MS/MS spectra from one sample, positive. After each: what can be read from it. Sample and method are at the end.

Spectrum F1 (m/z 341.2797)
(223.051, 7),
(233.067, 6),
(240.232, 100) C15H30NO+,
(256.072, 11),
(256.263, 6) C16H34NO+ (C3H3NO2 lost),
(258.993, 6),
(265.229, 7),
(311.065, 10),
(326.024, 7),
(341.275, 10)
Which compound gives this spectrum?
Ion formula C19H37N2O3+; adduct and structure open. This ion alone may not settle the call. Retention 311 s.

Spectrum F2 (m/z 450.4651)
(214.221, 9),
(284.295, 4) C18H38NO+,
(312.353, 9),
(368.388, 100) C24H50NO+ (C6H10 lost),
(368.430, 12),
(369.394, 25),
(373.064, 3),
(392.239, 6),
(448.286, 7),
(450.464, 38) C30H60NO+ precursor
What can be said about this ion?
Ion formula C30H60NO+; adduct and structure open. Retention 696 s.
Chance of each structure for C30H59NO [M+H]+: 0.10 CCCCCCCCCCCCCCCCCCCCCCCC(=O)NC1CCCCC1 (in silico); 0.90 other

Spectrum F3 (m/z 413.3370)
(245.225, 11),
(263.238, 23),
(331.311, 22) C22H39N2+ (CH6O4 lost),
(359.306, 42) C23H39N2O+ (3 H2O lost),
(377.317, 31) C23H41N2O2+ (2 H2O lost),
(378.301, 100) C23H40NO3+ (H2O + NH3 lost),
(379.305, 21),
(395.328, 17) C23H43N2O3+ (H2O lost),
(396.310, 58) C23H42NO4+ (NH3 lost),
(397.316, 13)
Annotation?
Ion formula C23H45N2O4+; adduct and structure open. Retention 355 s.

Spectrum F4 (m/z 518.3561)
(203.067, 2),
(334.234, 9),
(335.238, 2),
(354.699, 2),
(357.299, 1),
(401.309, 7),
(402.313, 6) C26H42O3+•,
(447.318, 39) C24H44N2NaO4+ (C3H5NO lost),
(448.322, 6),
(518.357, 100) C27H49N3NaO5+ precursor
Identity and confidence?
Likely formula C27H49N3O5 ([M+Na]+, ion C27H49N3NaO5+). This ion alone may not settle the call. Retention 427 s.

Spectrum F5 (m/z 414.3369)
(191.144, 100) C13H19O+,
(192.145, 10),
(247.206, 44) C17H27O+,
(248.210, 7)
Identity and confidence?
Likely formula C27H40O2 ([M+NH4]+, ion C27H44NO2+). Retention 507 s.

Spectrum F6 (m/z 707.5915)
(219.210, 10) C16H27+,
(237.220, 20) C16H29O+,
(308.294, 31) C20H38NO+,
(309.296, 4),
(336.290, 9) C21H38NO2+,
(337.292, 2),
(354.300, 100) C21H40NO3+,
(355.304, 21),
(356.310, 6),
(705.383, 35)
Identity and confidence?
Ion formula C42H79N2O6+; adduct and structure open. Class: Carboxylic acids and derivatives. Retention 462 s.

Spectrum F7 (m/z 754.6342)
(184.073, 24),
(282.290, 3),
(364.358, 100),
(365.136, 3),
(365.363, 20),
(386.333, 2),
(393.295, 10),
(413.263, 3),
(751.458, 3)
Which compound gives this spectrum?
No confident match or formula. Retention 560 s.

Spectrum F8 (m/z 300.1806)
(183.117, 16) C14H15+,
(187.114, 43),
(189.088, 17),
(201.128, 63) C14H17O+ (CH9NO4 lost),
(205.124, 52),
(206.124, 18),
(219.139, 25) C14H19O2+ (CH7NO3 lost),
(229.123, 89) C15H17O2+ (H9NO3 lost),
(246.150, 33) C15H20NO2+ (3 H2O lost),
(247.133, 100) C15H19O3+ (2 H2O + NH3 lost)
Identity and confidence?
Ion formula C15H26NO5+; adduct and structure open. Retention 217 s.

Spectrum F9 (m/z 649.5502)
(235.204, 13) C16H27O+,
(321.291, 12) C20H37N2O+,
(349.284, 100) C21H37N2O2+,
(350.289, 25),
(367.297, 30),
(385.307, 88) C21H41N2O4+,
(386.307, 12),
(419.325, 32) C25H43N2O3+,
(646.520, 67),
(647.528, 12)
What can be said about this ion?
Likely formula C39H72N2O5 ([M+H]+, ion C39H73N2O5+). Retention 651 s.

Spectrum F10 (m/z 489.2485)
(217.134, 13) C13H17N2O+,
(245.128, 100) C14H17N2O2+,
(246.132, 17),
(247.136, 2)
Which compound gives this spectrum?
Ion formula C28H33N4O4+; adduct and structure open. Retention 193 s.

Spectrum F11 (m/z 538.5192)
(254.248, 3),
(273.266, 3),
(282.278, 100) C18H36NO+,
(283.281, 24),
(284.272, 4),
(300.290, 18) C18H38NO2+,
(408.461, 2),
(520.472, 3),
(535.507, 4),
(536.510, 5)
What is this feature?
Likely formula C34H67NO3 ([M+H]+, ion C34H68NO3+). Class: Fatty Acyls. Retention 716 s.
Chance of each structure for C34H67NO3 [M+H]+: 0.25 2-(hexadecanoylamino)ethyl hexadecanoate, CCCCCCCCCCCCCCCC(=O)NCCOC(=O)CCCCCCCCCCCCCCC; 0.06 N-hexadecanoyl-N-(2-hydroxyethyl)hexadecanamide, CCCCCCCCCCCCCCCC(=O)N(CCO)C(=O)CCCCCCCCCCCCCCC; 0.69 other

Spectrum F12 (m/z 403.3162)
(174.077, 78) C7H12NO4+,
(235.206, 48),
(321.288, 36),
(322.275, 34) C20H36NO2+ (CH7NO3 lost),
(349.286, 59) C21H37N2O2+ (3 H2O lost),
(350.269, 70) C21H36NO3+ (2 H2O + NH3 lost),
(368.279, 50) C21H38NO4+ (H2O + NH3 lost),
(385.306, 28) C21H41N2O4+ (H2O lost),
(386.291, 100) C21H40NO5+ (NH3 lost),
(403.314, 29) C21H43N2O5+ precursor
Annotation?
Ion formula C21H43N2O5+; adduct and structure open. Retention 336 s.

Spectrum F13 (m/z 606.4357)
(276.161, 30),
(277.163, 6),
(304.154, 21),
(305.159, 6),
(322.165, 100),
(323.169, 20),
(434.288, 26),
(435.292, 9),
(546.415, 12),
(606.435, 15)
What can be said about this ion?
Not annotated. Retention 573 s.

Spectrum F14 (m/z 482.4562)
(198.222, 100) C13H28N+,
(199.226, 14),
(244.226, 11) C14H30NO2+,
(245.230, 5)
What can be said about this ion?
Ion formula C30H60NO3+; adduct and structure open. Retention 621 s.

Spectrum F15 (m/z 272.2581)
(213.163, 4),
(253.825, 5),
(254.208, 4),
(254.248, 100) C16H32NO+ (H2O lost),
(255.202, 2),
(255.231, 69) C16H31O2+ (NH3 lost),
(255.278, 9),
(255.733, 3),
(256.257, 10)
What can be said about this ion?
Ion formula C16H34NO2+; adduct and structure open. Retention 404 s.
Chance of each structure for C16H33NO2 [M+H]+: 0.23 Myristoyl Ethanolamide, CCCCCCCCCCCCCC(=O)NCCO; 0.77 other

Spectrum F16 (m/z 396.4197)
(284.292, 2),
(340.357, 12) C22H46NO+ (C4H8 lost),
(341.359, 3),
(396.419, 100) C26H54NO+ precursor
Best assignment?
Likely formula C26H53NO ([M+H]+, ion C26H54NO+). Retention 646 s.
Chance of each structure for C26H53NO [M+H]+: 0.09 N,N-dibutyloctadecanamide, CCCCCCCCCCCCCCCCCC(=O)N(CCCC)CCCC; 0.03 N,N-bis(2-methylpropyl)octadecanamide, CCCCCCCCCCCCCCCCCC(=O)N(CC(C)C)CC(C)C; 0.88 other

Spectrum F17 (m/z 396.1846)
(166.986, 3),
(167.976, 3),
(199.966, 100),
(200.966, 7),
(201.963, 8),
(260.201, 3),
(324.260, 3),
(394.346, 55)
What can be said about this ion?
No annotation. Retention 602 s.

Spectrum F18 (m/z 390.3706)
(227.024, 4),
(255.212, 8),
(260.054, 8),
(280.002, 7),
(286.020, 6),
(308.296, 8),
(311.132, 6),
(312.327, 100) C20H42NO+ (C4H7Na lost),
(331.175, 8),
(388.379, 6)
What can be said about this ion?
Likely formula C24H49NO ([M+Na]+, ion C24H49NNaO+). This ion alone may not settle the call. Retention 612 s.

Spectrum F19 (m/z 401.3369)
(251.239, 8),
(319.310, 9) C21H39N2+ (CH6O4 lost),
(323.305, 9) C20H39N2O+ (C2H6O3 lost),
(347.306, 44) C22H39N2O+ (3 H2O lost),
(365.313, 12),
(366.299, 100) C22H40NO3+ (H2O + NH3 lost),
(367.304, 13),
(383.327, 13) C22H43N2O3+ (H2O lost),
(384.311, 52) C22H42NO4+ (NH3 lost),
(385.317, 7)
Best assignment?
Likely formula C22H44N2O4 ([M+H]+, ion C22H45N2O4+). Retention 364 s.
Chance of each structure for C22H44N2O4 [M+H]+: 0.17 CCCCCCCCCCCCCCC(O)CC(=O)NC(CCCN)C(=O)O; 0.83 other

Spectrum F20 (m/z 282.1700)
(183.117, 37) C14H15+ (CH9NO4 lost),
(185.097, 65),
(187.111, 85) C13H15O+ (C2H9NO3 lost),
(201.127, 43) C14H17O+ (CH7NO3 lost),
(205.123, 76) C13H17O2+ (C2H7NO2 lost),
(211.111, 26) C15H15O+ (H9NO3 lost),
(219.138, 32) C14H19O2+ (CH5NO2 lost),
(220.134, 26) C13H18NO2+ (C2H6O2 lost),
(229.123, 100) C15H17O2+ (2 H2O + NH3 lost),
(247.133, 77) C15H19O3+ (H2O + NH3 lost)
Which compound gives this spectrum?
Ion formula C15H24NO4+; adduct and structure open. Retention 239 s.

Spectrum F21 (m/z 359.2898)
(209.190, 13) C14H25O+,
(226.215, 11) C14H28NO+,
(277.265, 16) C18H33N2+ (CH6O4 lost),
(278.248, 13) C18H32NO+ (CH7NO3 lost),
(305.259, 37) C19H33N2O+ (3 H2O lost),
(306.260, 9),
(323.270, 11) C19H35N2O2+ (2 H2O lost),
(324.254, 100) C19H34NO3+ (H2O + NH3 lost),
(325.258, 18),
(342.265, 41) C19H36NO4+ (NH3 lost)
What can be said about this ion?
Ion formula C19H39N2O4+; adduct and structure open. Retention 310 s.

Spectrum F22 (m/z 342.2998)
(188.048, 12),
(210.225, 11),
(212.210, 8),
(226.053, 10),
(227.030, 9),
(259.038, 33),
(261.033, 8),
(265.164, 15),
(282.278, 100) C18H36NO+ (C2H4O2 lost),
(296.290, 18)
What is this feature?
Ion formula C20H40NO3+; adduct and structure open. Retention 493 s.
Chance of each structure for C20H39NO3 [M+H]+: 0.09 2-(hexadecanoylamino)ethyl acetate, CCCCCCCCCCCCCCCC(=O)NCCOC(C)=O; 0.91 other

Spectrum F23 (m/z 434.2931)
(179.037, 81) C6H11O4S+,
(180.041, 9),
(181.033, 8),
(196.064, 29) C6H14NO4S+,
(280.262, 18) C18H34NO+,
(281.263, 8),
(313.273, 22) C19H37O3+,
(326.269, 100) C19H36NO3+,
(327.271, 17),
(358.238, 14)
Which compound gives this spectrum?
Likely formula C22H43NO5S ([M+H]+, ion C22H44NO5S+). Retention 423 s.

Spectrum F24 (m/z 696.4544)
(231.172, 13) C14H21N3+•,
(256.129, 15) C11H18N3O4+,
(292.227, 100) C18H30NO2+,
(293.231, 19),
(361.248, 38) C21H33N2O3+,
(362.252, 10),
(379.257, 10),
(430.269, 21) C24H36N3O4+,
(431.271, 5),
(448.281, 17) C24H38N3O5+
Identity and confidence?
Likely formula C35H61N5O9 ([M+H]+, ion C35H62N5O9+). Class: Peptidomimetics. Retention 392 s.

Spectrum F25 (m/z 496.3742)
(181.159, 15) C12H21O+,
(225.196, 16) C13H25N2O+,
(266.246, 100) C17H32NO+,
(267.251, 16),
(271.203, 29) C17H25N3+•,
(284.260, 26) C17H34NO2+,
(285.264, 11),
(294.242, 19) C18H32NO2+,
(312.255, 8),
(355.295, 57) C20H39N2O3+
Annotation?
Likely formula C27H49N3O5 ([M+H]+, ion C27H50N3O5+). Retention 427 s.

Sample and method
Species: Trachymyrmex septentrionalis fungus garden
Instrument: maXis
Study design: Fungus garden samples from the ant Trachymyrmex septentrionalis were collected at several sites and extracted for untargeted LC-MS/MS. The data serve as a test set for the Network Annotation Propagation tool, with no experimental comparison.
This injection: method: C18 reversed phase, ESI, maXis Q-TOF; extract: dichloromethane/methanol; material: fungus garden
Data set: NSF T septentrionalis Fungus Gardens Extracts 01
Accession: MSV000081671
